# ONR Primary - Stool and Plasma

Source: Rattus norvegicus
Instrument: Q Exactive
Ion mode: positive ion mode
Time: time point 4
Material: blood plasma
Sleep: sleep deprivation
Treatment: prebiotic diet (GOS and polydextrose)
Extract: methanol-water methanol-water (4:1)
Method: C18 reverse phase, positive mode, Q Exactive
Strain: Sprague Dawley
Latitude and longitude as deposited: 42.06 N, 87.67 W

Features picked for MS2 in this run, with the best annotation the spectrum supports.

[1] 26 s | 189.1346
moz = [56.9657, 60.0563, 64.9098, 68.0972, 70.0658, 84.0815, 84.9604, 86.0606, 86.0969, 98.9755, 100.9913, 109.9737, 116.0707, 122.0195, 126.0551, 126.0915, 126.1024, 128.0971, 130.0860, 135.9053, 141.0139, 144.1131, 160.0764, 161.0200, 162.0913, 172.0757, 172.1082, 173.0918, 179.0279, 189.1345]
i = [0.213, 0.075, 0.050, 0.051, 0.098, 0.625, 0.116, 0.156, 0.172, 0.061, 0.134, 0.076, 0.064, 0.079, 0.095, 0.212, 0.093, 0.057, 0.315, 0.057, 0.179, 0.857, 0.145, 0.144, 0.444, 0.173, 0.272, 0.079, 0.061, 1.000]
Ion formula C7H17N4O2+; adduct and structure open. Class: Carboxylic acids and derivatives.
Fragment ions: 189.1345 C7H17N4O2+ precursor | 172.1082 C7H14N3O2+ (loss of NH3) | 144.1131 C6H14N3O+ (loss of CH3NO) | 130.0860 C6H12NO2+ (loss of CH5N3) | 126.1024 C6H12N3+ (loss of CH5NO2) | 116.0707 C5H10NO2+ (loss of C2H7N3) | 86.0969 C5H12N+ (loss of C2H5N3O2) | 86.0606 C4H8NO+ (loss of C3H9N3O) | 84.0815 C5H10N+ (loss of C2H7N3O2) | 70.0658 C4H8N+ (loss of C3H9N3O2)

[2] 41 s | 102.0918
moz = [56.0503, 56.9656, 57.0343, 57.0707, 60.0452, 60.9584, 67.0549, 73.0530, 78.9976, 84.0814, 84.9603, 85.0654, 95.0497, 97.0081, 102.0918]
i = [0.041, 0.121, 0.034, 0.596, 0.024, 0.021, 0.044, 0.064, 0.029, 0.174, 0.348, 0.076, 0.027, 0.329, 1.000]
Ion formula C5H12NO+; adduct and structure open.
Fragment ions: 102.0918 C5H12NO+ precursor | 85.0654 C5H9O+ (loss of NH3) | 84.0814 C5H10N+ (loss of H2O) | 67.0549 C5H7+ (loss of H2O + NH3) | 60.0452 C2H6NO+ (loss of C3H6) | 57.0707 C4H9+ (loss of CH3NO) | 57.0343 C3H5O+ (loss of C2H7N) | 56.0503 C3H6N+ (loss of C2H6O)

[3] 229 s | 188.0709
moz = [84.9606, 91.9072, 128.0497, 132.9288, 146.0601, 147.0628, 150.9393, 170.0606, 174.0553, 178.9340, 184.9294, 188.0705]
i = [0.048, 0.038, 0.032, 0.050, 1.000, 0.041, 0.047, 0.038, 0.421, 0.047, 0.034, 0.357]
Ion formula C11H10NO2+; adduct and structure open.
Fragment ions: 188.0705 C11H10NO2+ precursor | 174.0553 C10H8NO2+ (loss of CH2) | 146.0601 C9H8NO+ (loss of C2H2O)

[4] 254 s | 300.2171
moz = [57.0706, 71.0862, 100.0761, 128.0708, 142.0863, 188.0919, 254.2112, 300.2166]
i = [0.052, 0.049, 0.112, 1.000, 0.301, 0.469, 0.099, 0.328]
C16H30NO4+; most likely C16H29NO4 as [M+H]+. No structure assigned. Class: Carboxylic acids and derivatives.
Fragment ions: 300.2166 C16H30NO4+ precursor | 254.2112 C15H28NO2+ (loss of CH2O2) | 188.0919 C8H14NO4+ (loss of C8H16) | 142.0863 C7H12NO2+ (loss of C9H18O2) | 128.0708 C6H10NO2+ (loss of C10H20O2) | 100.0761 C5H10NO+ | 71.0862 C5H11+ | 57.0706 C4H9+
Candidates for C16H29NO4 [M+H]+, with the chance of each: 4-(2-ethylhexoxy)-4-oxo-2-pyrrolidin-1-ylbutanoic acid, CCCCC(CC)COC(=O)CC(C(=O)O)N1CCCC1, p=0.22 | CCCCC(CC)COC(=O)CCN1CCCC1C(=O)O (in silico), p=0.08 | something else, p=0.70

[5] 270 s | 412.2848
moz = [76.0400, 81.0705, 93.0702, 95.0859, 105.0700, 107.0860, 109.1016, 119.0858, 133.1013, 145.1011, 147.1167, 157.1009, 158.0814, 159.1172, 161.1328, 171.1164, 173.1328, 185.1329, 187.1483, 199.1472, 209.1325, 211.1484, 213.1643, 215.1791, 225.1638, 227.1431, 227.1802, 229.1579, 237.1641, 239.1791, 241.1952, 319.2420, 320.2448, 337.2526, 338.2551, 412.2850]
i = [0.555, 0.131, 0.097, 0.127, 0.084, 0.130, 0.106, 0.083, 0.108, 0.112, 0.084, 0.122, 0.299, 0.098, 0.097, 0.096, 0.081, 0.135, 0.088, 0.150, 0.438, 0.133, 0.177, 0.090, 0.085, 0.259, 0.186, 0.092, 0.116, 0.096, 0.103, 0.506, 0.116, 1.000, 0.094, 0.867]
C26H38NO3+; most likely C26H41NO5 as [M+H-2H2O]+. No structure assigned. Class: Steroids and steroid derivatives.
Fragment ions: 412.2850 C26H38NO3+ precursor | 337.2526 C24H33O+ (loss of C2H5NO2) | 319.2420 C24H31+ (loss of C2H7NO3) | 241.1952 C18H25+ (loss of C8H13NO3) | 239.1791 C18H23+ (loss of C8H15NO3) | 237.1641 C18H21+ (loss of C8H17NO3) | 227.1802 C17H23+ (loss of C9H15NO3) | 227.1431 C16H19O+ (loss of C10H19NO2) | 225.1638 C17H21+ (loss of C9H17NO3) | 215.1791 C16H23+ (loss of C10H15NO3) | 213.1643 C16H21+ (loss of C10H17NO3) | 211.1484 C16H19+ | 209.1325 C16H17+ | 187.1483 C14H19+ | 185.1329 C14H17+ | 173.1328 C13H17+ | 171.1164 C13H15+ | 161.1328 C12H17+ | 159.1172 C12H15+ | 158.0814 C7H12NO3+ | 157.1009 C12H13+ | 147.1167 C11H15+ | 145.1011 C11H13+ | 133.1013 C10H13+ | 119.0858 C9H11+ | 109.1016 C8H13+ | 107.0860 C8H11+ | 105.0700 C8H9+ | 95.0859 C7H11+ | 93.0702 C7H9+ | 81.0705 C6H9+ | 76.0400 C2H6NO2+

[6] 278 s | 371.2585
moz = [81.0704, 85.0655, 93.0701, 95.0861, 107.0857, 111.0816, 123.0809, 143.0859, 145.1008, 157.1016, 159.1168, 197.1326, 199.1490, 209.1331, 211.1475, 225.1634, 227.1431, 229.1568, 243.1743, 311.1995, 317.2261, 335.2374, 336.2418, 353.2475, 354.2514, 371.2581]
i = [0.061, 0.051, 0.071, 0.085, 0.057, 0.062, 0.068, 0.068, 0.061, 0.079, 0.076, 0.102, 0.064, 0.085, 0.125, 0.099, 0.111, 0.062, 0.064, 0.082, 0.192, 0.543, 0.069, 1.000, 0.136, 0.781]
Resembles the [M+H-H2O]+ spectrum of 12-Ketolithocholic acid (CC(CCC(=O)O)C1CCC2C3CCC4CC(O)CCC4(C)C3CC(=O)C12C, m/z 373.2737); the precursor differs by -H2. Ion formula C24H35O3+. The link is tentative.
Fragment ions: 371.2581 C24H35O3+ precursor | 353.2475 C24H33O2+ (loss of H2O) | 335.2374 C24H31O+ (loss of 2 H2O) | 317.2261 C24H29+ (loss of 3 H2O) | 243.1743 C17H23O+ (loss of C7H12O2) | 227.1431 C16H19O+ (loss of C8H16O2) | 225.1634 C17H21+ (loss of C7H14O3) | 209.1331 C16H17+ (loss of C8H18O3) | 199.1490 C15H19+ (loss of C9H16O3) | 197.1326 C15H17+ (loss of C9H18O3) | 159.1168 C12H15+ | 157.1016 C12H13+ | 145.1008 C11H13+ | 143.0859 C11H11+ | 123.0809 C8H11O+ | 107.0857 C8H11+ | 95.0861 C7H11+ | 93.0701 C7H9+ | 85.0655 C5H9O+ | 81.0704 C6H9+

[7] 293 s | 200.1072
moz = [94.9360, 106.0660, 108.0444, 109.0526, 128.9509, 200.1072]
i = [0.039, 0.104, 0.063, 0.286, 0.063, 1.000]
C13H14NO+; most likely C13H13NO as [M+H]+. No structure assigned. Class: Benzene and substituted derivatives.
Fragment ions: 200.1072 C13H14NO+ precursor | 109.0526 C6H7NO+• | 108.0444 C6H6NO+ (loss of C7H8) | 106.0660 C7H8N+ (loss of C6H6O)
Candidates for C13H13NO [M+H]+, with the chance of each: p-(p-Toluidino)phenol, Cc1ccc(Nc2ccc(O)cc2)cc1, p=0.12 | something else, p=0.88

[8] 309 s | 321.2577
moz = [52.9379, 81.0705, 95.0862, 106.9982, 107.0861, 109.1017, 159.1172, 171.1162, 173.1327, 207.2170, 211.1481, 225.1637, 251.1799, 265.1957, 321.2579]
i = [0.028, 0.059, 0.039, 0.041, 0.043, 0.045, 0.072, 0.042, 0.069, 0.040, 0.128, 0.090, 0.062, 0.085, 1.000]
Ion formula probably C24H33+.
Fragment ions: 321.2579 C24H33+ precursor | 265.1957 C20H25+ (loss of C4H8) | 251.1799 C19H23+ (loss of C5H10) | 225.1637 C17H21+ (loss of C7H12) | 211.1481 C16H19+ (loss of C8H14) | 173.1327 C13H17+ (loss of C11H16) | 171.1162 C13H15+ (loss of C11H18) | 159.1172 C12H15+ (loss of C12H18) | 109.1017 C8H13+ | 107.0861 C8H11+ | 95.0862 C7H11+ | 81.0705 C6H9+

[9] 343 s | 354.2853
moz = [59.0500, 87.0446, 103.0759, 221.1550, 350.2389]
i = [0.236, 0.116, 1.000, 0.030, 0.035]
C17H40NO6+; most likely C17H36O6 as [M+NH4]+. No structure assigned. Class: Organooxygen compounds.
Fragment ions: 103.0759 C5H11O2+ | 87.0446 C4H7O2+ | 59.0500 C3H7O+
Candidates for C17H36O6 [M+NH4]+, with the chance of each: CCCCOCCOCCOCOCCOCCOCCCC, p=0.42 | something else, p=0.58

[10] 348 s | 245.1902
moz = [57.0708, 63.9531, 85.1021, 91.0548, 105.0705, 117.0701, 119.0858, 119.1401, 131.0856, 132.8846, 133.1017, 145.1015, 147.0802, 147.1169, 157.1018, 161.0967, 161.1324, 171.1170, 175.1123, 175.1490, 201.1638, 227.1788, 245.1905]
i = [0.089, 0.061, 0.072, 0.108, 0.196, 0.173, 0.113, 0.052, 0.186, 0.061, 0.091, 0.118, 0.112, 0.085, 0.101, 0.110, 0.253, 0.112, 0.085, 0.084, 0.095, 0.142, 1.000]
Ion formula C17H25O+; adduct and structure open.
Fragment ions: 245.1905 C17H25O+ precursor | 201.1638 C15H21+ (loss of C2H4O) | 175.1490 C13H19+ (loss of C4H6O) | 175.1123 C12H15O+ (loss of C5H10) | 171.1170 C13H15+ (loss of C4H10O) | 161.1324 C12H17+ (loss of C5H8O) | 161.0967 C11H13O+ (loss of C6H12) | 157.1018 C12H13+ (loss of C5H12O) | 147.1169 C11H15+ (loss of C6H10O) | 147.0802 C10H11O+ (loss of C7H14) | 145.1015 C11H13+ (loss of C6H12O) | 133.1017 C10H13+ (loss of C7H12O) | 131.0856 C10H11+ (loss of C7H14O) | 119.0858 C9H11+ (loss of C8H14O) | 117.0701 C9H9+ (loss of C8H16O) | 105.0705 C8H9+ (loss of C9H16O) | 91.0548 C7H7+ (loss of C10H18O) | 85.1021 C6H13+ (loss of C11H12O) | 57.0708 C4H9+ (loss of C13H16O)
Candidates for C17H26O2 [M+H-H2O]+, with the chance of each: 5-(4-hexylphenyl)pentanoic acid, CCCCCCc1ccc(CCCCC(=O)O)cc1, p=0.06 | 6-(4-pentylphenyl)hexanoic acid, CCCCCc1ccc(CCCCCC(=O)O)cc1, p=0.05 | something else, p=0.89

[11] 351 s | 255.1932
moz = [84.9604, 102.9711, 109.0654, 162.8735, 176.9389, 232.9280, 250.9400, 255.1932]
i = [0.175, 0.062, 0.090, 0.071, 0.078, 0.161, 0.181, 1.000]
Unknown.

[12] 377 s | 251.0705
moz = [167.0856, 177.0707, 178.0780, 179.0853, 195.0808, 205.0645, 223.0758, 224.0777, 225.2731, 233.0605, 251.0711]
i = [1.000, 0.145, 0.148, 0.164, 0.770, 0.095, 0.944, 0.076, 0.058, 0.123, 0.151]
Ion formula C16H11O3+; adduct and structure open.
Fragment ions: 251.0711 C16H11O3+ precursor | 233.0605 C16H9O2+ (loss of H2O) | 223.0758 C15H11O2+ (loss of CO) | 205.0645 C15H9O+ (loss of CH2O2) | 195.0808 C14H11O+ (loss of C2O2) | 179.0853 C14H11+ (loss of C2O3) | 178.0780 C14H10+• | 177.0707 C14H9+ (loss of C2H2O3) | 167.0856 C13H11+ (loss of C3O3)

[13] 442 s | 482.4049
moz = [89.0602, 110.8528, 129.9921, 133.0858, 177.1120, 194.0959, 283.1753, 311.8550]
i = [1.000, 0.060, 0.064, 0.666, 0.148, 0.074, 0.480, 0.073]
C25H56NO7+; most likely C25H52O7 as [M+NH4]+. No structure assigned. Class: Organooxygen compounds.
Fragment ions: 283.1753 C12H27O7+ (loss of C13H29N)
Candidates for C25H52O7 [M+NH4]+, with the chance of each: CCCCCCCCCCCCCOCCOCCOCCOCCOCCOCCO, p=0.28 | CCCCCCCCCCCC(C)OCCOCCOCCOCCOCCOCCO (in silico), p=0.06 | something else, p=0.66
